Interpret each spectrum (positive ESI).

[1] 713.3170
70.066:14[C4H8N+] 86.097:9[C5H12N+] 136.076:100[C8H10NO+] 171.077:4[C7H11N2O3+] 182.082:5[C9H12NO3+] 193.098:4[C10H13N2O2+] 223.108:13[C11H15N2O3+] 225.123:4[C11H17N2O3+] 239.103:7[C11H15N2O4+]
What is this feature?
Ion formula C34H45N6O11+; adduct and structure open. Retention 176 s.

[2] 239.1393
59.050:14[C3H7O+] 70.066:10[C4H8N+] 72.081:5[C4H10N+] 86.097:8[C5H12N+] 101.035:7[C3H5N2O2+] 101.060:6[C5H9O2+] 105.034:33[C7H5O+] 105.070:12[C8H9+] 109.065:6[C7H9O+] 111.081:4[C7H11O+] 119.086:5[C9H11+] 123.081:11[C8H11O+] 124.076:6[C7H10NO+] 126.056:6[C6H8NO2+] 133.087:4 137.097:5[C9H13O+] 138.055:23[C7H8NO2+] 138.092:7[C8H12NO+] 139.076:6[C8H11O2+] 149.060:17[C9H9O2+ (C3H10N2O lost)] 153.066:5[C7H9N2O2+ (C5H10O lost)] 163.075:24[C10H11O2+ (C2H8N2O lost)] 165.067:5[C8H9N2O2+ (C4H10O lost)] 166.087:5[C9H12NO2+ (C3H7NO lost)] 166.124:5 175.113:6 176.108:11[C11H14NO+ (CH5NO2 lost)] 179.107:4[C11H15O2+ (CH4N2O lost)] 180.139:5[C11H18NO+ (CHNO2 lost)] 181.086:6[C10H13O3+ (C2H6N2 lost)] 193.135:13[C11H17N2O+ (CH2O2 lost)] 194.118:100[C11H16NO2+ (CH3NO lost)] 195.122:5 197.110:7 204.103:82[C12H14NO2+ (H2O + NH3 lost)] 221.129:11[C12H17N2O2+ (H2O lost)]
Best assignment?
Ion formula C12H19N2O3+; adduct and structure open. Retention 182 s.

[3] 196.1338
67.055:9[C5H7+] 70.065:13[C4H8N+] 72.081:12[C4H10N+] 81.070:11[C6H9+] 82.066:8[C5H8N+] 83.049:9[C5H7O+] 84.081:11[C5H10N+] 86.097:13[C5H12N+] 93.070:13[C7H9+] 95.086:27[C7H11+] 97.065:23[C6H9O+ (C5H9NO lost)] 98.060:13[C5H8NO+ (C6H10O lost)] 107.086:8[C8H11+ (C3H7NO2 lost)] 109.102:12[C8H13+ (C3H5NO2 lost)] 110.060:25[C6H8NO+ (C5H10O lost)] 111.081:8[C7H11O+ (C4H7NO lost)] 112.076:14[C6H10NO+ (C5H8O lost)] 119.086:10[C9H11+ (C2H7NO2 lost)] 121.102:11[C9H13+ (C2H5NO2 lost)] 123.081:22[C8H11O+ (C3H7NO lost)] 133.102:12[C10H13+ (CH5NO2 lost)] 136.076:20[C8H10NO+ (C3H8O lost)] 136.113:14[C9H14N+ (C2H4O2 lost)] 137.097:40[C9H13O+ (C2H5NO lost)] 138.092:10[C8H12NO+ (C3H6O lost)] 139.076:15[C8H11O2+ (C3H7N lost)] 140.071:9[C7H10NO2+ (C4H8 lost)] 150.092:17[C9H12NO+ (C2H6O lost)] 150.128:11[C10H16N+ (CH2O2 lost)] 151.112:14[C10H15O+ (CH3NO lost)] 164.108:36[C10H14NO+ (CH4O lost)] 168.139:18[C10H18NO+ (CO lost)] 178.087:24 178.123:37[C11H16NO+ (H2O lost)] 179.107:15[C11H15O2+ (NH3 lost)] 196.134:100[precursor]
Best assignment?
Ion formula C11H18NO2+; adduct and structure open. Retention 186 s.

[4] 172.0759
91.054:100[C7H7+ (C4H3NO lost)] 95.086:5 96.044:4[C5H6NO+ (C6H4 lost)] 97.065:8 129.070:7[C10H9+ (HNCO lost)] 131.086:5 133.076:4 146.061:5[C9H8NO+ (C2H2 lost)] 146.097:8 147.092:6 157.065:5
Which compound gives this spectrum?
Ion formula C11H10NO+; adduct and structure open. Retention 187 s.

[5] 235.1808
58.066:5[C3H8N+] 88.112:25[C5H14N+] 120.081:100[C8H10N+] 140.144:8[C9H18N+ (C5H5NO lost)] 218.154:7[C14H20NO+ (NH3 lost)] 235.181:14[precursor]
Identity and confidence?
Ion formula C14H23N2O+; adduct and structure open. Retention 188 s.

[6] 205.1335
70.066:5[C4H8N+] 81.070:5[C6H9+] 91.054:10[C7H7+] 99.081:3[C6H11O+] 109.065:26[C7H9O+ (C5H8N2 lost)] 110.061:4[C6H8NO+ (C6H9N lost)] 110.068:3 118.066:3[C8H8N+ (C4H9NO lost)] 120.081:3[C8H10N+ (C4H7NO lost)] 123.081:7[C8H11O+ (C4H6N2 lost)] 124.076:3[C7H10NO+ (C5H7N lost)] 127.075:3 132.081:3[C9H10N+ (C3H7NO lost)] 135.092:3[C8H11N2+ (C4H6O lost)] 141.092:6 146.097:6[C10H12N+ (C2H5NO lost)] 149.071:3[C8H9N2O+ (C4H8 lost)] 149.108:3[C9H13N2+ (C3H4O lost)] 158.096:5[C11H12N+ (CH5NO lost)] 159.092:3[C10H11N2+ (C2H6O lost)] 160.075:3[C10H10NO+ (C2H7N lost)] 160.112:5[C11H14N+ (CH3NO lost)] 162.091:3[C10H12NO+ (C2H5N lost)] 162.128:5[C11H16N+ (HNCO lost)] 163.087:4[C9H11N2O+ (C3H6 lost)] 164.107:5[C10H14NO+ (C2H3N lost)] 169.086:15 174.091:3[C11H12NO+ (CH5N lost)] 177.139:5[C11H17N2+ (CO lost)] 178.122:6 187.087:23 187.125:3 188.091:4 188.107:8[C12H14NO+ (NH3 lost)] 188.144:17 205.134:100[precursor]
What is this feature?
Ion formula C12H17N2O+; adduct and structure open. Retention 193 s.

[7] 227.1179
86.097:4 109.065:16[C7H9O+] 111.044:4 113.060:4 121.102:6 123.081:22[C8H11O+] 149.071:82[C8H9N2O+ (C6H6 lost)] 149.096:4[C10H13O+ (C4H2N2 lost)] 150.074:4 163.112:5 169.086:12 191.107:5 227.118:100[precursor]
Identity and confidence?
Ion formula C14H15N2O+; adduct and structure open. Retention 200 s.

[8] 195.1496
57.070:3[C4H9+] 69.070:4[C5H9+] 70.066:8[C4H8N+] 83.086:3[C6H11+] 89.060:4 95.086:3[C7H11+] 97.065:3[C6H9O+ (C5H10N2 lost)] 102.091:62[C5H12NO+ (C6H7N lost)] 107.086:3[C8H11+ (C3H8N2O lost)] 108.081:3[C7H10N+ (C4H9NO lost)] 109.102:3[C8H13+ (C3H6N2O lost)] 111.081:3[C7H11O+ (C4H8N2 lost)] 111.092:3[C6H11N2+ (C5H8O lost)] 119.086:3[C9H11+ (C2H8N2O lost)] 125.071:3[C6H9N2O+ (C5H10 lost)] 135.117:4[C10H15+ (CH4N2O lost)] 137.097:8[C9H13O+ (C2H6N2 lost)] 139.087:4[C7H11N2O+ (C4H8 lost)] 150.128:5[C10H16N+ (CH3NO lost)] 153.091:4 153.102:7[C8H13N2O+ (C3H6 lost)] 153.139:3[C9H17N2+ (C2H2O lost)] 159.117:4 177.128:4 178.123:7[C11H16NO+ (NH3 lost)] 195.150:100[precursor]
Which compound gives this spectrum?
Ion formula C11H19N2O+; adduct and structure open. Retention 204 s.

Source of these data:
Species: Homo sapiens
MS platform: Q Exactive
Material: tooth crown (enamel and dentin)
Treatment: hydrogen peroxide bleaching
Method: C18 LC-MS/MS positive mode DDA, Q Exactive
Title: phase 3 300 human teeth samples
MassIVE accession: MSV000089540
